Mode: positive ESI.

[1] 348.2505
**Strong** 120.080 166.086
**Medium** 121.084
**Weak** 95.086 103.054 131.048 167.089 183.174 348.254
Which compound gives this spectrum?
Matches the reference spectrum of N-Dodecanoylphenylalanine. Formula C21H33NO3, ion [M+H]+, structure C(=O)(O)C(Cc1ccccc1)NC(=O)CCCCCCCCCCC. Branching and double-bond position are not determined by this spectrum. tR 12.8 min.
Annotated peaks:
- 348.254 precursor
- 166.086 C9H12NO2+ (C12H22O lost)
- 131.048 C9H7O+
- 120.080 C8H10N+
- 103.054 C8H7+
- 95.086 C7H11+

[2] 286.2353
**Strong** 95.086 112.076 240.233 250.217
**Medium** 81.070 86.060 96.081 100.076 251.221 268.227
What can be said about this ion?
Likely formula C16H31NO3 ([M+H]+, ion C16H32NO3+). (p = 0.96). tR 14.3 min.
Annotated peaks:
- 268.227 C16H30NO2+ (H2O lost)
- 250.217 C16H28NO+ (2 H2O lost)
- 240.233 C15H30NO+ (CH2O2 lost)
- 112.076 C6H10NO+ (C10H22O2 lost)
- 100.076 C5H10NO+ (C11H22O2 lost)
- 96.081 C6H10N+ (C10H22O3 lost)
- 95.086 C7H11+ (C9H21NO3 lost)
- 86.060 C4H8NO+
- 81.070 C6H9+

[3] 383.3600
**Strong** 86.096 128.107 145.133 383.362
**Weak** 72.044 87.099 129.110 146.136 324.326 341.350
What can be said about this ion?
Likely formula C23H46N2O2 ([M+H]+, ion C23H47N2O2+). (p = 0.99). tR 14.1 min.
Annotated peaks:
- 383.362 precursor
- 324.326 C21H42NO+ (C2H5NO lost)
- 145.133 C7H17N2O+
- 128.107 C7H14NO+
- 86.096 C5H12N+
Ranked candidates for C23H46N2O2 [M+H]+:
- 0.19 CCCCCCCCCCCCCCCC(=O)NCCCCCNC(C)=O (in silico)
- 0.81 not listed

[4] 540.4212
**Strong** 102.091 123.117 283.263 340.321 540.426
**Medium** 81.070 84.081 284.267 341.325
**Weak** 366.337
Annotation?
Likely formula C31H57NO6 ([M+H]+, ion C31H58NO6+). (p = 0.95). tR 13.9 min.
Annotated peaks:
- 540.426 precursor
- 366.337 C23H44NO2+ (C8H14O4 lost)
- 340.321 C21H42NO2+
- 283.263 C18H35O2+
- 123.117 C9H15+
- 102.091 C5H12NO+
- 84.081 C5H10N+
- 81.070 C6H9+
Ranked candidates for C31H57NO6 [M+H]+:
- 0.23 CCCCCCCCCCCCCCCC(=O)OCCN1C(C)(C)CC(OC(=O)CCC(=O)O)CC1(C)C (in silico)
- 0.77 not listed

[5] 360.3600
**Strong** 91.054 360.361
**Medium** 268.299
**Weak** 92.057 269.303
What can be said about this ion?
Cetalkonium, CCCCCCCCCCCCCCCC[N+](C)(C)Cc1ccccc1 or a close isomer (C25H46N, [M]+). Class: Benzene and substituted derivatives. (p = 0.95). tR 14.7 min.
Annotated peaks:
- 360.361 precursor
- 268.299 C18H38N+ (C7H8 lost)
- 91.054 C7H7+
Ranked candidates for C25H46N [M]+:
- 0.95 Cetalkonium, CCCCCCCCCCCCCCCC[N+](C)(C)Cc1ccccc1
- 0.05 not listed

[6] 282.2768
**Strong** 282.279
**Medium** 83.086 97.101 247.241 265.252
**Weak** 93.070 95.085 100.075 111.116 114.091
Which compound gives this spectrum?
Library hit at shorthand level: FA 18:1 amide | C18H35NO | [M+H]+. tR 14.8 min.
Annotated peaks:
- 282.279 precursor
- 265.252 C18H33O+ (NH3 lost)
- 247.241 C18H31+ (H2O + NH3 lost)
- 114.091 C6H12NO+ (C12H24 lost)
- 111.116 C8H15+ (C10H21NO lost)
- 100.075 C5H10NO+ (C13H26 lost)
- 97.101 C7H13+ (C11H23NO lost)
- 95.085 C7H11+ (C11H25NO lost)
- 93.070 C7H9+ (C11H27NO lost)
- 83.086 C6H11+ (C12H25NO lost)

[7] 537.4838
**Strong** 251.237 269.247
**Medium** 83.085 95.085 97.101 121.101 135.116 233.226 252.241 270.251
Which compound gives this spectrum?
The ion is C34H65O4+. (p = 1.00). tR 15.5 min.
Annotated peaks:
- 269.247 C17H33O2+
- 251.237 C17H31O+
- 233.226 C17H29+
- 135.116 C10H15+
- 121.101 C9H13+
- 97.101 C7H13+
- 95.085 C7H11+
- 83.085 C6H11+

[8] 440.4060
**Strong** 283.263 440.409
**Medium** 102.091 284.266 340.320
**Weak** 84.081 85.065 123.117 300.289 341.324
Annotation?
Likely formula C27H53NO3 ([M+H]+, ion C27H54NO3+). Class: Fatty Acyls. (p = 0.95). tR 13.6 min.
Annotated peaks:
- 440.409 precursor
- 340.320 C21H42NO2+ (C6H12O lost)
- 300.289 C18H38NO2+ (C9H16O lost)
- 283.263 C18H35O2+ (C9H19NO lost)
- 123.117 C9H15+
- 102.091 C5H12NO+
- 85.065 C5H9O+
- 84.081 C5H10N+
Ranked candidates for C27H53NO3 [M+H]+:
- 0.21 CCCCCCCCCCCCCCCC(=O)OCCN1C(C)(C)CC(O)CC1(C)C (in silico)
- 0.79 not listed

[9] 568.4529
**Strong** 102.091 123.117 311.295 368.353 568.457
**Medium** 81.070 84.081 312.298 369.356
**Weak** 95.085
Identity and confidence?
Likely formula C33H61NO6 ([M+H]+, ion C33H62NO6+). Class: Fatty Acyls. (p = 0.96). tR 15.2 min.
Annotated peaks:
- 568.457 precursor
- 368.353 C23H46NO2+
- 311.295 C20H39O2+
- 123.117 C9H15+
- 102.091 C5H12NO+
- 95.085 C7H11+
- 84.081 C5H10N+
- 81.070 C6H9+
Ranked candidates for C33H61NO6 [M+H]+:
- 0.22 CCCCCCCCCCCCCCCCCC(=O)OCCN1C(C)(C)CC(OC(=O)CCC(=O)O)CC1(C)C (in silico)
- 0.78 not listed

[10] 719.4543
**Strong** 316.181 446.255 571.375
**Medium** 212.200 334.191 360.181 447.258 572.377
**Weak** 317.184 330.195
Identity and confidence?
Unassigned. tR 14.4 min.

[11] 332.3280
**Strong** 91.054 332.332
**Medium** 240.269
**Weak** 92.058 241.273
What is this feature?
Benzyl-dimethyl-tetradecylammonium, CCCCCCCCCCCCCC[N+](C)(C)Cc1ccccc1 or a close isomer (C23H42N, [M]+). Class: Benzene and substituted derivatives. (p = 0.94). tR 13.1 min.
Annotated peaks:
- 332.332 precursor
- 240.269 C16H34N+ (C7H8 lost)
- 91.054 C7H7+
Ranked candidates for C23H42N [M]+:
- 0.94 Benzyl-dimethyl-tetradecylammonium, CCCCCCCCCCCCCC[N+](C)(C)Cc1ccccc1
- 0.06 not listed

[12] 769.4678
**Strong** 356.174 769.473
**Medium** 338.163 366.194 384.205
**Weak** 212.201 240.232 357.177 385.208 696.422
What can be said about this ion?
Not annotated. tR 15.6 min.

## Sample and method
Source: Burkholderia
Mass spectrometer: impact
Medium: LB
Genotype: wild type
Time: 48 h
Extract: ethyl acetate
Strain: Burkholderia cenocepacia K56-2
Study: Burkholderia trimethoprim LB
